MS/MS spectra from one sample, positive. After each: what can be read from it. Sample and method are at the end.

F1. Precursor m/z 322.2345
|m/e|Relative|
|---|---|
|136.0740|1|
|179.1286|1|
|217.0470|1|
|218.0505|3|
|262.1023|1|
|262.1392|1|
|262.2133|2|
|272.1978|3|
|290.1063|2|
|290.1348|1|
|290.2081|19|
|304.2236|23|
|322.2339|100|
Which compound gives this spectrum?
C19H32NO3+; most likely C19H31NO3 as [M+H]+. No structure assigned. Retention time: 6.6 min.
Possible structures for C19H31NO3 [M+H]+ (probability): 10% Penicolinate D, COC(=O)c1ccc(CCCCCCCCCCC(C)O)cn1; 3% CCCCCCCCC1CCC(O)c2[nH]c(C)c(OC)c(=O)c21; 87% something else
Peak assignments: 262.2133 C17H28NO+ (C2H4O2 lost); 272.1978 C18H26NO+ (CH6O2 lost); 290.2081 C18H28NO2+ (CH4O lost); 304.2236 C19H30NO2+ (H2O lost); 322.2339 C19H32NO3+ (precursor)

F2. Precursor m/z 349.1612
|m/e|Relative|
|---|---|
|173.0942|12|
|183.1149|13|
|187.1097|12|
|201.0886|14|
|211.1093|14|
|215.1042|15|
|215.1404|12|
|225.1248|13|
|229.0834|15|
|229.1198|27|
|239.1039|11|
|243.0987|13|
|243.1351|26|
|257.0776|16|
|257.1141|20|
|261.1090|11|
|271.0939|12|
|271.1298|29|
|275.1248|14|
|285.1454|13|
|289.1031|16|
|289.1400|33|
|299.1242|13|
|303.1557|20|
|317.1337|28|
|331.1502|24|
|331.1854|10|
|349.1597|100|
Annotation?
Composition C19H25O6+; not identified further. Retention time: 6.6 min.
Peak assignments: 173.0942 C12H13O+ (C7H12O5 lost); 183.1149 C14H15+ (C5H10O6 lost); 187.1097 C13H15O+ (C6H10O5 lost); 201.0886 C13H13O2+ (C6H12O4 lost); 211.1093 C15H15O+ (C4H10O5 lost); 215.1042 C14H15O2+ (C5H10O4 lost); 215.1404 C15H19O+ (C4H6O5 lost); 225.1248 C16H17O+ (C3H8O5 lost); 229.0834 C14H13O3+ (C5H12O3 lost); 229.1198 C15H17O2+ (C4H8O4 lost); 239.1039 C16H15O2+ (C3H10O4 lost); 243.0987 C15H15O3+ (C4H10O3 lost); 243.1351 C16H19O2+ (C3H6O4 lost); 257.1141 C16H17O3+ (C3H8O3 lost); 261.1090 C15H17O4+ (C4H8O2 lost); 271.0939 C16H15O4+ (C3H10O2 lost); 271.1298 C17H19O3+ (C2H6O3 lost); 275.1248 C16H19O4+ (C3H6O2 lost); 285.1454 C18H21O3+ (CH2O2 + H2O lost); 289.1031 C16H17O5+ (C3H8O lost); 289.1400 C17H21O4+ (C2H4O2 lost); 299.1242 C18H19O4+ (CH6O2 lost); 303.1557 C18H23O4+ (CH2O2 lost); 317.1337 C18H21O5+ (CH4O lost); 331.1502 C19H23O5+ (H2O lost); 349.1597 C19H25O6+ (precursor)

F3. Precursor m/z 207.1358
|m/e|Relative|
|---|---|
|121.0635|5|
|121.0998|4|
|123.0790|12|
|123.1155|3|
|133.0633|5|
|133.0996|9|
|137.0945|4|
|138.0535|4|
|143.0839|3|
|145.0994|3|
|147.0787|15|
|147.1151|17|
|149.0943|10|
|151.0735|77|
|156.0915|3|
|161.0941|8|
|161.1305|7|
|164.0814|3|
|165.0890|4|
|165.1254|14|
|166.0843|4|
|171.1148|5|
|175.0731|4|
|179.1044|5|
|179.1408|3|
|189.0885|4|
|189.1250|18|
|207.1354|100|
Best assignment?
Composition C13H19O2+; not identified further. Retention time: 6.5 min.
Peak assignments: 121.0635 C8H9O+ (C5H10O lost); 121.0998 C9H13+ (C4H6O2 lost); 123.0790 C8H11O+ (C5H8O lost); 123.1155 C9H15+ (C4H4O2 lost); 133.0633 C9H9O+ (C4H10O lost); 133.0996 C10H13+ (C3H6O2 lost); 137.0945 C9H13O+ (C4H6O lost); 145.0994 C11H13+ (C2H6O2 lost); 147.0787 C10H11O+ (C3H8O lost); 147.1151 C11H15+ (C2H4O2 lost); 149.0943 C10H13O+ (C3H6O lost); 151.0735 C9H11O2+ (C4H8 lost); 161.0941 C11H13O+ (C2H6O lost); 161.1305 C12H17+ (CH2O2 lost); 165.0890 C10H13O2+ (C3H6 lost); 165.1254 C11H17O+ (C2H2O lost); 171.1148 C13H15+ (2 H2O lost); 179.1044 C11H15O2+ (C2H4 lost); 189.1250 C13H17O+ (H2O lost); 207.1354 C13H19O2+ (precursor)

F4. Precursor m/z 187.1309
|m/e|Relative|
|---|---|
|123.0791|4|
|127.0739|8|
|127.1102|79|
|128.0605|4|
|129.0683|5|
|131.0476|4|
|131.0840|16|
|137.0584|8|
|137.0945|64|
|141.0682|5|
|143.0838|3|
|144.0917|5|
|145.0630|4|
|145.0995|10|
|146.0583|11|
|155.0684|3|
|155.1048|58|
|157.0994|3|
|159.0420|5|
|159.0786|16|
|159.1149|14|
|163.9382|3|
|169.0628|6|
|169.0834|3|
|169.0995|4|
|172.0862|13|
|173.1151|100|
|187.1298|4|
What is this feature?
C10H19O3+; most likely C10H18O3 as [M+H]+. No structure assigned. Retention time: 6.4 min.
Peak assignments: 127.0739 C7H11O2+ (C3H8O lost); 127.1102 C8H15O+ (C2H4O2 lost); 137.0945 C9H13O+ (CH6O2 lost); 155.1048 C9H15O2+ (CH4O lost); 173.1151 C9H17O3+ (CH2 lost); 187.1298 C10H19O3+ (precursor)

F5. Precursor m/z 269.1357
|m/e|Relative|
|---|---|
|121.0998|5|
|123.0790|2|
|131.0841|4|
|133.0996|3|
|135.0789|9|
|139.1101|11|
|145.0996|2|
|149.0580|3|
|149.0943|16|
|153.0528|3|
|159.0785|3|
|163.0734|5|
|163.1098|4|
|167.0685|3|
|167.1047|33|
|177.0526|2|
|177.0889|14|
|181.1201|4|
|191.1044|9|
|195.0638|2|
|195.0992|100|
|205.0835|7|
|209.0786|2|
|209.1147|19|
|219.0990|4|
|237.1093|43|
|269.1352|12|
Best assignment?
C14H21O5+; most likely C14H20O5 as [M+H]+. No structure assigned. Retention time: 6.4 min.
Peak assignments: 121.0998 C9H13+ (C5H8O5 lost); 135.0789 C9H11O+ (C5H10O4 lost); 139.1101 C9H15O+ (C5H6O4 lost); 149.0943 C10H13O+ (C4H8O4 lost); 163.0734 C10H11O2+ (C4H10O3 lost); 167.1047 C10H15O2+ (C4H6O3 lost); 177.0889 C11H13O2+ (C3H8O3 lost); 191.1044 C12H15O2+ (C2H6O3 lost); 195.0992 C11H15O3+ (C3H6O2 lost); 205.0835 C12H13O3+ (C2H8O2 lost); 209.1147 C12H17O3+ (C2H4O2 lost); 219.0990 C13H15O3+ (CH6O2 lost); 237.1093 C13H17O4+ (CH4O lost); 269.1352 C14H21O5+ (precursor)

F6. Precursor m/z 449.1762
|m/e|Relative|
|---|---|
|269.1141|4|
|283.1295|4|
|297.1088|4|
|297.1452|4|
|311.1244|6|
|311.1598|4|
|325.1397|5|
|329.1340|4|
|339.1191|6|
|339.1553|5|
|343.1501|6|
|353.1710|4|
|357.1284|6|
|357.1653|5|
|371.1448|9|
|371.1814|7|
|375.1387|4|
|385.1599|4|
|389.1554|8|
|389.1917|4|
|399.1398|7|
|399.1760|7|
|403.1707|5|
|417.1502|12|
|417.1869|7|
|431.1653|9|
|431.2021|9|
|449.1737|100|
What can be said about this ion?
Composition C23H29O9+; not identified further. Retention time: 6.5 min.
Peak assignments: 269.1141 C17H17O3+ (C6H12O6 lost); 283.1295 C18H19O3+ (C5H10O6 lost); 297.1088 C18H17O4+ (C5H12O5 lost); 297.1452 C19H21O3+ (C4H8O6 lost); 311.1244 C19H19O4+ (C4H10O5 lost); 311.1598 C20H23O3+ (C3H6O6 lost); 325.1397 C20H21O4+ (C3H8O5 lost); 329.1340 C19H21O5+ (C4H8O4 lost); 339.1191 C20H19O5+ (C3H10O4 lost); 339.1553 C21H23O4+ (C2H6O5 lost); 343.1501 C20H23O5+ (C3H6O4 lost); 353.1710 C22H25O4+ (CH4O5 lost); 357.1284 C20H21O6+ (C3H8O3 lost); 357.1653 C21H25O5+ (C2H4O4 lost); 371.1448 C21H23O6+ (C2H6O3 lost); 371.1814 C22H27O5+ (CH2O4 lost); 375.1387 C20H23O7+ (C3H6O2 lost); 385.1599 C22H25O6+ (CH2O2 + H2O lost); 389.1554 C21H25O7+ (C2H4O2 lost); 399.1398 C22H23O7+ (CH6O2 lost); 403.1707 C22H27O7+ (CH2O2 lost); 417.1502 C22H25O8+ (CH4O lost); 431.1653 C23H27O8+ (H2O lost); 449.1737 C23H29O9+ (precursor)

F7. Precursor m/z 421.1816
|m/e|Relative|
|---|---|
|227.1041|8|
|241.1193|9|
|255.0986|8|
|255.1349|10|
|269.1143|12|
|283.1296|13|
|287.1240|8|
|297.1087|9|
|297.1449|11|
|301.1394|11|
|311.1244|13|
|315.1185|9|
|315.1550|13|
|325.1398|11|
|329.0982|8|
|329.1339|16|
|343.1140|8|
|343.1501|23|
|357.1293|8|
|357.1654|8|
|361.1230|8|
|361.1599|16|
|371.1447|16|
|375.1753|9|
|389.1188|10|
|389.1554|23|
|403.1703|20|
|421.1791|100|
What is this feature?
Composition C22H29O8+; not identified further. Retention time: 6.3 min.
Peak assignments: 227.1041 C15H15O2+ (C7H14O6 lost); 241.1193 C16H17O2+ (C6H12O6 lost); 255.0986 C16H15O3+ (C6H14O5 lost); 255.1349 C17H19O2+ (C5H10O6 lost); 269.1143 C17H17O3+ (C5H12O5 lost); 283.1296 C18H19O3+ (C4H10O5 lost); 287.1240 C17H19O4+ (C5H10O4 lost); 297.1449 C19H21O3+ (C3H8O5 lost); 301.1394 C18H21O4+ (C4H8O4 lost); 311.1244 C19H19O4+ (C3H10O4 lost); 315.1185 C18H19O5+ (C4H10O3 lost); 315.1550 C19H23O4+ (C3H6O4 lost); 325.1398 C20H21O4+ (C2H8O4 lost); 329.1339 C19H21O5+ (C3H8O3 lost); 343.1140 C19H19O6+ (C3H10O2 lost); 343.1501 C20H23O5+ (C2H6O3 lost); 357.1293 C20H21O6+ (C2H8O2 lost); 357.1654 C21H25O5+ (CH2O2 + H2O lost); 361.1230 C19H21O7+ (C3H8O lost); 361.1599 C20H25O6+ (C2H4O2 lost); 371.1447 C21H23O6+ (CH6O2 lost); 375.1753 C21H27O6+ (CH2O2 lost); 389.1554 C21H25O7+ (CH4O lost); 403.1703 C22H27O7+ (H2O lost); 421.1791 C22H29O8+ (precursor)

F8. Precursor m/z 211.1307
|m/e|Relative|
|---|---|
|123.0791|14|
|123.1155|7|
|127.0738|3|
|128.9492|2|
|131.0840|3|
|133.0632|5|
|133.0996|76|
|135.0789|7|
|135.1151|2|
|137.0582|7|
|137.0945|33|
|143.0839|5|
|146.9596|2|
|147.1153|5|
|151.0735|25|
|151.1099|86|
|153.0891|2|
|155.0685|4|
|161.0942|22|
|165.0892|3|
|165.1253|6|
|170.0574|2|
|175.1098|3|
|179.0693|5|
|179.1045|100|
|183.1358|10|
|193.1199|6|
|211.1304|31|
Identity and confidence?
Composition C12H19O3+; not identified further. Retention time: 6.5 min.
Peak assignments: 123.0791 C8H11O+ (C4H8O2 lost); 123.1155 C9H15+ (C3H4O3 lost); 133.0632 C9H9O+ (C3H10O2 lost); 133.0996 C10H13+ (C2H6O3 lost); 135.0789 C9H11O+ (C3H8O2 lost); 137.0582 C8H9O2+ (C4H10O lost); 137.0945 C9H13O+ (C3H6O2 lost); 143.0839 C11H11+ (CH8O3 lost); 147.1153 C11H15+ (CH2O2 + H2O lost); 151.0735 C9H11O2+ (C3H8O lost); 151.1099 C10H15O+ (C2H4O2 lost); 155.0685 C8H11O3+ (C4H8 lost); 161.0942 C11H13O+ (CH6O2 lost); 165.1253 C11H17O+ (CH2O2 lost); 179.1045 C11H15O2+ (CH4O lost); 183.1358 C11H19O2+ (CO lost); 193.1199 C12H17O2+ (H2O lost); 211.1304 C12H19O3+ (precursor)

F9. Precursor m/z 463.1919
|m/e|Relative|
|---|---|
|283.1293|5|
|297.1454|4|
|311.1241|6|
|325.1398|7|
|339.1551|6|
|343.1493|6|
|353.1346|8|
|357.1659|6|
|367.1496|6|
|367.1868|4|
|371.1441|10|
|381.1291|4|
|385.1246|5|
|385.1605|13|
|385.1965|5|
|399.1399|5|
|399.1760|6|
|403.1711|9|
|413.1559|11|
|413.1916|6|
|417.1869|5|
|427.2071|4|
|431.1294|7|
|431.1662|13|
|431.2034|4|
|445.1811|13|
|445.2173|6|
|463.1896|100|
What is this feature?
Composition C24H31O9+; not identified further. Retention time: 6.4 min.
Peak assignments: 283.1293 C18H19O3+ (C6H12O6 lost); 297.1454 C19H21O3+ (C5H10O6 lost); 311.1241 C19H19O4+ (C5H12O5 lost); 325.1398 C20H21O4+ (C4H10O5 lost); 339.1551 C21H23O4+ (C3H8O5 lost); 343.1493 C20H23O5+ (C4H8O4 lost); 353.1346 C21H21O5+ (C3H10O4 lost); 357.1659 C21H25O5+ (C3H6O4 lost); 367.1496 C22H23O5+ (C2H8O4 lost); 367.1868 C23H27O4+ (CH4O5 lost); 371.1441 C21H23O6+ (C3H8O3 lost); 381.1291 C22H21O6+ (C2H10O3 lost); 385.1246 C21H21O7+ (C3H10O2 lost); 385.1605 C22H25O6+ (C2H6O3 lost); 385.1965 C23H29O5+ (CH2O4 lost); 399.1399 C22H23O7+ (C2H8O2 lost); 399.1760 C23H27O6+ (CH2O2 + H2O lost); 403.1711 C22H27O7+ (C2H4O2 lost); 413.1559 C23H25O7+ (CH6O2 lost); 417.1869 C23H29O7+ (CH2O2 lost); 431.1662 C23H27O8+ (CH4O lost); 445.1811 C24H29O8+ (H2O lost); 463.1896 C24H31O9+ (precursor)

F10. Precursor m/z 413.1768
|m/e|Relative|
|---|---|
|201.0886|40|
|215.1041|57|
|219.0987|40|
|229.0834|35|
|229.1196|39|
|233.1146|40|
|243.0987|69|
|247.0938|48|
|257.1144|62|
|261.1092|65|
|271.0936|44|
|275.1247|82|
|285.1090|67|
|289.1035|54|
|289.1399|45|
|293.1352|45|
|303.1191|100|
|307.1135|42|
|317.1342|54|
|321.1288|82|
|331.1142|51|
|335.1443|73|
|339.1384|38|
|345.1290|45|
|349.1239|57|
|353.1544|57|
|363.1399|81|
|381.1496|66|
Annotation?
C20H29O9+; most likely C20H28O9 as [M+H]+. No structure assigned. Retention time: 6.3 min.
Peak assignments: 201.0886 C13H13O2+; 215.1041 C14H15O2+ (C6H14O7 lost); 219.0987 C13H15O3+ (C7H14O6 lost); 229.1196 C15H17O2+ (C5H12O7 lost); 233.1146 C14H17O3+ (C6H12O6 lost); 247.0938 C14H15O4+ (C6H14O5 lost); 261.1092 C15H17O4+ (C5H12O5 lost); 275.1247 C16H19O4+ (C4H10O5 lost); 285.1090 C17H17O4+ (C3H12O5 lost); 289.1399 C17H21O4+ (C3H8O5 lost); 293.1352 C16H21O5+ (C4H8O4 lost); 303.1191 C17H19O5+ (C3H10O4 lost); 307.1135 C16H19O6+ (C4H10O3 lost); 317.1342 C18H21O5+ (C2H8O4 lost); 321.1288 C17H21O6+ (C3H8O3 lost); 331.1142 C18H19O6+ (C2H10O3 lost); 335.1443 C18H23O6+ (C2H6O3 lost); 345.1290 C19H21O6+ (CH8O3 lost); 349.1239 C18H21O7+ (C2H8O2 lost); 353.1544 C18H25O7+ (C2H4O2 lost); 363.1399 C19H23O7+ (CH6O2 lost); 381.1496 C19H25O8+ (CH4O lost)

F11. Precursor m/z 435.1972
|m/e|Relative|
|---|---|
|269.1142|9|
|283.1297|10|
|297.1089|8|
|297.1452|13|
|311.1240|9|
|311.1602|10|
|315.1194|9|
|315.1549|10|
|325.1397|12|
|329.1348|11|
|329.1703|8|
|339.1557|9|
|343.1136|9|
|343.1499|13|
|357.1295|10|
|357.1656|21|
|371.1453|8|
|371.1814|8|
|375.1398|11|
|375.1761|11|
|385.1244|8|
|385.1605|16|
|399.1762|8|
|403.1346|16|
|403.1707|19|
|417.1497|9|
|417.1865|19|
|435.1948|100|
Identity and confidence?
Composition C23H31O8+; not identified further. Retention time: 6.7 min.
Peak assignments: 269.1142 C17H17O3+ (C6H14O5 lost); 283.1297 C18H19O3+ (C5H12O5 lost); 297.1452 C19H21O3+ (C4H10O5 lost); 311.1602 C20H23O3+ (C3H8O5 lost); 315.1194 C18H19O5+ (C5H12O3 lost); 315.1549 C19H23O4+ (C4H8O4 lost); 325.1397 C20H21O4+ (C3H10O4 lost); 329.1348 C19H21O5+ (C4H10O3 lost); 329.1703 C20H25O4+ (C3H6O4 lost); 339.1557 C21H23O4+ (C2H8O4 lost); 343.1499 C20H23O5+ (C3H8O3 lost); 357.1295 C20H21O6+ (C3H10O2 lost); 357.1656 C21H25O5+ (C2H6O3 lost); 371.1453 C21H23O6+ (C2H8O2 lost); 371.1814 C22H27O5+ (CH2O2 + H2O lost); 375.1398 C20H23O7+ (C3H8O lost); 375.1761 C21H27O6+ (C2H4O2 lost); 385.1605 C22H25O6+ (CH6O2 lost); 399.1762 C23H27O6+ (2 H2O lost); 403.1707 C22H27O7+ (CH4O lost); 417.1865 C23H29O7+ (H2O lost); 435.1948 C23H31O8+ (precursor)

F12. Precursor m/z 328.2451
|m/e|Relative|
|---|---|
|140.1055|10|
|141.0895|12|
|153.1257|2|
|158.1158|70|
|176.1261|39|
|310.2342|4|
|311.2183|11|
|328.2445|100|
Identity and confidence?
Composition C18H34NO4+; not identified further. Retention time: 6.7 min.
Peak assignments: 140.1055 C8H14NO+ (C10H20O3 lost); 141.0895 C8H13O2+ (C10H21NO2 lost); 158.1158 C8H16NO2+ (C10H18O2 lost); 176.1261 C8H18NO3+ (C10H16O lost); 310.2342 C18H32NO3+ (H2O lost); 311.2183 C18H31O4+ (NH3 lost); 328.2445 C18H34NO4+ (precursor)

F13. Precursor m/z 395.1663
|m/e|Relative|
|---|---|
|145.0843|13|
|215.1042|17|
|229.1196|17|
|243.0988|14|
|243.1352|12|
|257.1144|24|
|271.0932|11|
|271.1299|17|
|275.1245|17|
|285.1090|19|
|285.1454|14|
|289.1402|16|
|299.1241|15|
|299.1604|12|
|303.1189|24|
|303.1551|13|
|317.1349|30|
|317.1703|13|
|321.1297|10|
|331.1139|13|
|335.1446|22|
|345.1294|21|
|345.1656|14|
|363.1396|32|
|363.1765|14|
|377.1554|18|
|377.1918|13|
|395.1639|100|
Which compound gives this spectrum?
Composition C20H27O8+; not identified further. Retention time: 6.7 min.
Peak assignments: 145.0843 C7H13O3+; 215.1042 C14H15O2+ (C6H12O6 lost); 229.1196 C15H17O2+ (C5H10O6 lost); 243.0988 C15H15O3+ (C5H12O5 lost); 243.1352 C16H19O2+ (C4H8O6 lost); 257.1144 C16H17O3+ (C4H10O5 lost); 271.1299 C17H19O3+ (C3H8O5 lost); 275.1245 C16H19O4+ (C4H8O4 lost); 285.1090 C17H17O4+ (C3H10O4 lost); 285.1454 C18H21O3+ (C2H6O5 lost); 289.1402 C17H21O4+ (C3H6O4 lost); 299.1241 C18H19O4+ (C2H8O4 lost); 299.1604 C19H23O3+ (CH4O5 lost); 303.1189 C17H19O5+ (C3H8O3 lost); 303.1551 C18H23O4+ (C2H4O4 lost); 317.1349 C18H21O5+ (C2H6O3 lost); 317.1703 C19H25O4+ (CH2O4 lost); 321.1297 C17H21O6+ (C3H6O2 lost); 331.1139 C18H19O6+ (C2H8O2 lost); 335.1446 C18H23O6+ (C2H4O2 lost); 345.1294 C19H21O6+ (CH6O2 lost); 363.1396 C19H23O7+ (CH4O lost); 377.1554 C20H25O7+ (H2O lost); 395.1639 C20H27O8+ (precursor)

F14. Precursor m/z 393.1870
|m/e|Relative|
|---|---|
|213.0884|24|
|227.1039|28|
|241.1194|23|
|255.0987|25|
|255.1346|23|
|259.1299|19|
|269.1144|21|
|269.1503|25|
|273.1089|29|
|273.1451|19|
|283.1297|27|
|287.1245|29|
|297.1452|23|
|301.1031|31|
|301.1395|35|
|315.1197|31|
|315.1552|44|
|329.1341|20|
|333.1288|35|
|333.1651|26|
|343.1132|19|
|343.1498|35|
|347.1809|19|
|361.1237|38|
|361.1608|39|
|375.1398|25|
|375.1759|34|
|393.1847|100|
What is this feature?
Composition C21H29O7+; not identified further. Retention time: 6.3 min.
Peak assignments: 213.0884 C14H13O2+ (C7H16O5 lost); 227.1039 C15H15O2+ (C6H14O5 lost); 241.1194 C16H17O2+ (C5H12O5 lost); 255.1346 C17H19O2+ (C4H10O5 lost); 259.1299 C16H19O3+ (C5H10O4 lost); 269.1503 C18H21O2+ (C3H8O5 lost); 273.1089 C16H17O4+ (C5H12O3 lost); 273.1451 C17H21O3+ (C4H8O4 lost); 283.1297 C18H19O3+ (C3H10O4 lost); 287.1245 C17H19O4+ (C4H10O3 lost); 297.1452 C19H21O3+ (C2H8O4 lost); 301.1395 C18H21O4+ (C3H8O3 lost); 315.1197 C18H19O5+ (C3H10O2 lost); 315.1552 C19H23O4+ (C2H6O3 lost); 329.1341 C19H21O5+ (C2H8O2 lost); 333.1288 C18H21O6+ (C3H8O lost); 333.1651 C19H25O5+ (C2H4O2 lost); 343.1498 C20H23O5+ (CH6O2 lost); 347.1809 C20H27O5+ (CH2O2 lost); 361.1608 C20H25O6+ (CH4O lost); 375.1759 C21H27O6+ (H2O lost); 393.1847 C21H29O7+ (precursor)

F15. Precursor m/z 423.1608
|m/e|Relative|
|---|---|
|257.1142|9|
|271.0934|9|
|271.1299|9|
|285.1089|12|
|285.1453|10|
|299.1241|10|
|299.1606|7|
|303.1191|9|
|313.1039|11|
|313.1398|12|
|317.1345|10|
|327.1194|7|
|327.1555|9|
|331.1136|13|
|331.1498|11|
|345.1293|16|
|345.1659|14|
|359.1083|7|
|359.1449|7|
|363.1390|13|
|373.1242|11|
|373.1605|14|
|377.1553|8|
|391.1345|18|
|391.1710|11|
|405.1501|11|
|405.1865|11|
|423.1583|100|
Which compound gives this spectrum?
Composition C21H27O9+; not identified further. Retention time: 6.3 min.
Peak assignments: 257.1142 C16H17O3+ (C5H10O6 lost); 271.0934 C16H15O4+ (C5H12O5 lost); 271.1299 C17H19O3+ (C4H8O6 lost); 285.1089 C17H17O4+ (C4H10O5 lost); 285.1453 C18H21O3+ (C3H6O6 lost); 299.1241 C18H19O4+ (C3H8O5 lost); 299.1606 C19H23O3+ (C2H4O6 lost); 303.1191 C17H19O5+ (C4H8O4 lost); 313.1039 C18H17O5+ (C3H10O4 lost); 313.1398 C19H21O4+ (C2H6O5 lost); 317.1345 C18H21O5+ (C3H6O4 lost); 327.1194 C19H19O5+ (C2H8O4 lost); 327.1555 C20H23O4+ (CH4O5 lost); 331.1136 C18H19O6+ (C3H8O3 lost); 331.1498 C19H23O5+ (C2H4O4 lost); 345.1293 C19H21O6+ (C2H6O3 lost); 345.1659 C20H25O5+ (CH2O4 lost); 359.1083 C19H19O7+ (C2H8O2 lost); 359.1449 C20H23O6+ (CH2O2 + H2O lost); 363.1390 C19H23O7+ (C2H4O2 lost); 373.1242 C20H21O7+ (CH6O2 lost); 377.1553 C20H25O7+ (CH2O2 lost); 391.1345 C20H23O8+ (CH4O lost); 405.1501 C21H25O8+ (H2O lost); 423.1583 C21H27O9+ (precursor)

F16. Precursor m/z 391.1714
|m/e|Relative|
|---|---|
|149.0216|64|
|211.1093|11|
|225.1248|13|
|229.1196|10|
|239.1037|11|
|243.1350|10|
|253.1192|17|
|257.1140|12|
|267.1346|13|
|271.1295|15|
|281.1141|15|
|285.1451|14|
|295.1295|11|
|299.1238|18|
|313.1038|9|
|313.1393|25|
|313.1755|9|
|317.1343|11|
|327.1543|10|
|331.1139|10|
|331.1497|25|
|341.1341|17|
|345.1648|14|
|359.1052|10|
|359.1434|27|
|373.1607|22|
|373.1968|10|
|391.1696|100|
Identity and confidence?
Composition C21H27O7+; not identified further. Retention time: 6.4 min.
Peak assignments: 149.0216 C8H5O3+; 211.1093 C15H15O+ (C6H12O6 lost); 225.1248 C16H17O+ (C5H10O6 lost); 229.1196 C15H17O2+ (C6H10O5 lost); 239.1037 C16H15O2+ (C5H12O5 lost); 243.1350 C16H19O2+ (C5H8O5 lost); 253.1192 C17H17O2+ (C4H10O5 lost); 257.1140 C16H17O3+ (C5H10O4 lost); 267.1346 C18H19O2+ (C3H8O5 lost); 271.1295 C17H19O3+ (C4H8O4 lost); 281.1141 C18H17O3+ (C3H10O4 lost); 285.1451 C18H21O3+ (C3H6O4 lost); 295.1295 C19H19O3+ (C2H8O4 lost); 299.1238 C18H19O4+ (C3H8O3 lost); 313.1038 C18H17O5+ (C3H10O2 lost); 313.1393 C19H21O4+ (C2H6O3 lost); 313.1755 C20H25O3+ (CH2O4 lost); 317.1343 C18H21O5+ (C3H6O2 lost); 327.1543 C20H23O4+ (CH2O2 + H2O lost); 331.1139 C18H19O6+ (C3H8O lost); 331.1497 C19H23O5+ (C2H4O2 lost); 341.1341 C20H21O5+ (CH6O2 lost); 345.1648 C20H25O5+ (CH2O2 lost); 373.1607 C21H25O6+ (H2O lost); 391.1696 C21H27O7+ (precursor)

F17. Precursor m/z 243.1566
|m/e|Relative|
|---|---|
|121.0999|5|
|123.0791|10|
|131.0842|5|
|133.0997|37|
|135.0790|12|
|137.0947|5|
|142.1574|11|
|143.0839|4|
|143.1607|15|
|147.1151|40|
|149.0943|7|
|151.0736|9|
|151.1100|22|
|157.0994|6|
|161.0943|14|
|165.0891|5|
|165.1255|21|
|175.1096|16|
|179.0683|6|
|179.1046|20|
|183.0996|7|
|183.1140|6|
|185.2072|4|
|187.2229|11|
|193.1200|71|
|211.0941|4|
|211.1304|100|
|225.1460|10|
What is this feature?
C13H23O4+; most likely C13H22O4 as [M+H]+. No structure assigned. Retention time: 6.6 min.
Peak assignments: 121.0999 C9H13+ (C4H10O4 lost); 123.0791 C8H11O+ (C5H12O3 lost); 131.0842 C10H11+ (C3H12O4 lost); 133.0997 C10H13+ (C3H10O4 lost); 137.0947 C9H13O+ (C4H10O3 lost); 143.0839 C11H11+ (C2H12O4 lost); 147.1151 C11H15+ (C2H8O4 lost); 149.0943 C10H13O+ (C3H10O3 lost); 151.1100 C10H15O+ (C3H8O3 lost); 157.0994 C12H13+ (CH10O4 lost); 161.0943 C11H13O+ (C2H10O3 lost); 165.0891 C10H13O2+ (C3H10O2 lost); 165.1255 C11H17O+ (C2H6O3 lost); 175.1096 C12H15O+ (CH8O3 lost); 179.1046 C11H15O2+ (C2H8O2 lost); 183.0996 C10H15O3+ (C3H8O lost); 193.1200 C12H17O2+ (CH6O2 lost); 211.1304 C12H19O3+ (CH4O lost); 225.1460 C13H21O3+ (H2O lost)

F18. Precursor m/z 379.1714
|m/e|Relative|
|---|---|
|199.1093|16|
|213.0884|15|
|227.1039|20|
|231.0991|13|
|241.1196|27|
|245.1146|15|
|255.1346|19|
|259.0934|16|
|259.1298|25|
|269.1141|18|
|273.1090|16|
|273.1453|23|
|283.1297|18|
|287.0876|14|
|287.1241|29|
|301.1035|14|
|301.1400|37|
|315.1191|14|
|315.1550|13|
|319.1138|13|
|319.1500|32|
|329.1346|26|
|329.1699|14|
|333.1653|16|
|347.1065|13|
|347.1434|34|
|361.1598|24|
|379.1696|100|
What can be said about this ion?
Composition C20H27O7+; not identified further. Retention time: 6.6 min.
Peak assignments: 199.1093 C14H15O+ (C6H12O6 lost); 213.0884 C14H13O2+ (C6H14O5 lost); 227.1039 C15H15O2+ (C5H12O5 lost); 231.0991 C14H15O3+ (C6H12O4 lost); 241.1196 C16H17O2+ (C4H10O5 lost); 245.1146 C15H17O3+ (C5H10O4 lost); 255.1346 C17H19O2+ (C3H8O5 lost); 259.0934 C15H15O4+ (C5H12O3 lost); 259.1298 C16H19O3+ (C4H8O4 lost); 269.1141 C17H17O3+ (C3H10O4 lost); 273.1090 C16H17O4+ (C4H10O3 lost); 273.1453 C17H21O3+ (C3H6O4 lost); 283.1297 C18H19O3+ (C2H8O4 lost); 287.1241 C17H19O4+ (C3H8O3 lost); 301.1035 C17H17O5+ (C3H10O2 lost); 301.1400 C18H21O4+ (C2H6O3 lost); 315.1191 C18H19O5+ (C2H8O2 lost); 315.1550 C19H23O4+ (CH2O2 + H2O lost); 319.1138 C17H19O6+ (C3H8O lost); 319.1500 C18H23O5+ (C2H4O2 lost); 329.1346 C19H21O5+ (CH6O2 lost); 333.1653 C19H25O5+ (CH2O2 lost); 361.1598 C20H25O6+ (H2O lost); 379.1696 C20H27O7+ (precursor)

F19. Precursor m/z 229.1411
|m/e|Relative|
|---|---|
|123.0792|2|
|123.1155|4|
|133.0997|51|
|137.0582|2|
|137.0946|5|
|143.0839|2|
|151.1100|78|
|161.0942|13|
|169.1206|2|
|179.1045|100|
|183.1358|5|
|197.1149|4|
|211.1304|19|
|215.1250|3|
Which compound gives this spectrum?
C12H21O4+; most likely C12H20O4 as [M+H]+. No structure assigned. Retention time: 6.5 min.
Peak assignments: 123.1155 C9H15+ (C3H6O4 lost); 133.0997 C10H13+ (C2H8O4 lost); 137.0946 C9H13O+ (C3H8O3 lost); 151.1100 C10H15O+ (C2H6O3 lost); 161.0942 C11H13O+ (CH8O3 lost); 179.1045 C11H15O2+ (CH6O2 lost); 183.1358 C11H19O2+ (CH2O2 lost); 211.1304 C12H19O3+ (H2O lost)

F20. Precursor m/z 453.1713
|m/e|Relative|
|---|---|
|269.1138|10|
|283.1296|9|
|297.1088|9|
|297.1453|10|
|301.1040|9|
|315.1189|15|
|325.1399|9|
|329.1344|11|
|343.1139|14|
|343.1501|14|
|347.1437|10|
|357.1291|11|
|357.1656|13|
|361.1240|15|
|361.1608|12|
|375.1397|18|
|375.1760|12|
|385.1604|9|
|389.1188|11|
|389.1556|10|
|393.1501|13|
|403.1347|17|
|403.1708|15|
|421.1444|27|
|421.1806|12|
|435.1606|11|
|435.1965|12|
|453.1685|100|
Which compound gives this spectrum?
C22H29O10+; most likely C22H28O10 as [M+H]+. No structure assigned. Retention time: 6.4 min.
Peak assignments: 269.1138 C17H17O3+ (C5H12O7 lost); 283.1296 C18H19O3+ (C4H10O7 lost); 297.1453 C19H21O3+ (C3H8O7 lost); 301.1040 C17H17O5+ (C5H12O5 lost); 315.1189 C18H19O5+ (C4H10O5 lost); 325.1399 C20H21O4+ (C2H8O6 lost); 329.1344 C19H21O5+ (C3H8O5 lost); 343.1139 C19H19O6+ (C3H10O4 lost); 343.1501 C20H23O5+ (C2H6O5 lost); 357.1291 C20H21O6+ (C2H8O4 lost); 357.1656 C21H25O5+ (CH4O5 lost); 361.1240 C19H21O7+ (C3H8O3 lost); 361.1608 C20H25O6+ (C2H4O4 lost); 375.1397 C20H23O7+ (C2H6O3 lost); 375.1760 C21H27O6+ (CH2O4 lost); 389.1188 C20H21O8+ (C2H8O2 lost); 389.1556 C21H25O7+ (CH2O2 + H2O lost); 393.1501 C20H25O8+ (C2H4O2 lost); 403.1347 C21H23O8+ (CH6O2 lost); 421.1444 C21H25O9+ (CH4O lost); 435.1606 C22H27O9+ (H2O lost); 453.1685 C22H29O10+ (precursor)

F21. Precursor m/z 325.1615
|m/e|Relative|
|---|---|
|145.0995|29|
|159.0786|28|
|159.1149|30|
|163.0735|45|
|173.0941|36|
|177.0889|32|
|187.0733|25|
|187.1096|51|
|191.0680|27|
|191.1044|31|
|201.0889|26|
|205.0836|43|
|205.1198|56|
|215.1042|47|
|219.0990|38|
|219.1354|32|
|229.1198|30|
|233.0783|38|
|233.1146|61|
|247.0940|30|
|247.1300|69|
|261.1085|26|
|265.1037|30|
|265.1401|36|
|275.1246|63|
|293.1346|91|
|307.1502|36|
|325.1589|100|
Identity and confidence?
C17H25O6+; most likely C17H24O6 as [M+H]+. No structure assigned. Retention time: 6.6 min.
Peak assignments: 145.0995 C11H13+ (C6H12O6 lost); 159.0786 C11H11O+ (C6H14O5 lost); 159.1149 C12H15+ (C5H10O6 lost); 163.0735 C10H11O2+ (C7H14O4 lost); 173.0941 C12H13O+ (C5H12O5 lost); 177.0889 C11H13O2+ (C6H12O4 lost); 187.1096 C13H15O+ (C4H10O5 lost); 191.0680 C11H11O3+ (C6H14O3 lost); 191.1044 C12H15O2+ (C5H10O4 lost); 205.0836 C12H13O3+ (C5H12O3 lost); 205.1198 C13H17O2+ (C4H8O4 lost); 215.1042 C14H15O2+ (C3H10O4 lost); 219.0990 C13H15O3+ (C4H10O3 lost); 219.1354 C14H19O2+ (C3H6O4 lost); 229.1198 C15H17O2+ (C2H8O4 lost); 233.1146 C14H17O3+ (C3H8O3 lost); 247.0940 C14H15O4+ (C3H10O2 lost); 247.1300 C15H19O3+ (C2H6O3 lost); 261.1085 C15H17O4+ (C2H8O2 lost); 265.1037 C14H17O5+ (C3H8O lost); 265.1401 C15H21O4+ (C2H4O2 lost); 275.1246 C16H19O4+ (CH6O2 lost); 293.1346 C16H21O5+ (CH4O lost); 307.1502 C17H23O5+ (H2O lost); 325.1589 C17H25O6+ (precursor)

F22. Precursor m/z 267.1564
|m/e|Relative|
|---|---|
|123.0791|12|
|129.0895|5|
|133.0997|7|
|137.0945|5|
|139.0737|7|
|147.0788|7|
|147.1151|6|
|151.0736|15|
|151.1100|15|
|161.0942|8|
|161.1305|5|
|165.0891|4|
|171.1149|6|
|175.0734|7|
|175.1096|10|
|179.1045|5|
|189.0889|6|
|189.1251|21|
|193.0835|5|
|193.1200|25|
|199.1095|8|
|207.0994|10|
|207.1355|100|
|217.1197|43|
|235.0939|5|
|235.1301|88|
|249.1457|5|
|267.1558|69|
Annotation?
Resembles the [M+H]+ spectrum of Methyl jasmonate (CCC=CCC1C(=O)CCC1CC(=O)OC, m/z 225.1485); the precursor differs by +C2H2O. Ion C15H23O4+, neutral C15H22O4. The link is tentative. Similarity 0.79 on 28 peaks. Retention time: 6.7 min.
Peak assignments: 123.0791 C8H11O+ (C7H12O3 lost); 133.0997 C10H13+ (C5H10O4 lost); 137.0945 C9H13O+ (C6H10O3 lost); 139.0737 C8H11O2+ (C7H12O2 lost); 147.0788 C10H11O+ (C5H12O3 lost); 147.1151 C11H15+ (C4H8O4 lost); 151.0736 C9H11O2+ (C6H12O2 lost); 151.1100 C10H15O+ (C5H8O3 lost); 161.0942 C11H13O+ (C4H10O3 lost); 161.1305 C12H17+ (C3H6O4 lost); 165.0891 C10H13O2+ (C5H10O2 lost); 175.1096 C12H15O+ (C3H8O3 lost); 189.1251 C13H17O+ (C2H6O3 lost); 193.0835 C11H13O3+ (C4H10O lost); 193.1200 C12H17O2+ (C3H6O2 lost); 207.0994 C12H15O3+ (C3H8O lost); 207.1355 C13H19O2+ (C2H4O2 lost); 217.1197 C14H17O2+ (CH6O2 lost); 235.1301 C14H19O3+ (CH4O lost); 249.1457 C15H21O3+ (H2O lost); 267.1558 C15H23O4+ (precursor)

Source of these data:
MS platform: Orbitrap Fusion
Preparation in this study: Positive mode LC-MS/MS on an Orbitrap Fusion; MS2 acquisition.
This injection: method: positive mode, MS2, Orbitrap Fusion
Data set: DOM Interlab-LCMS 2021 - lab20
Accession: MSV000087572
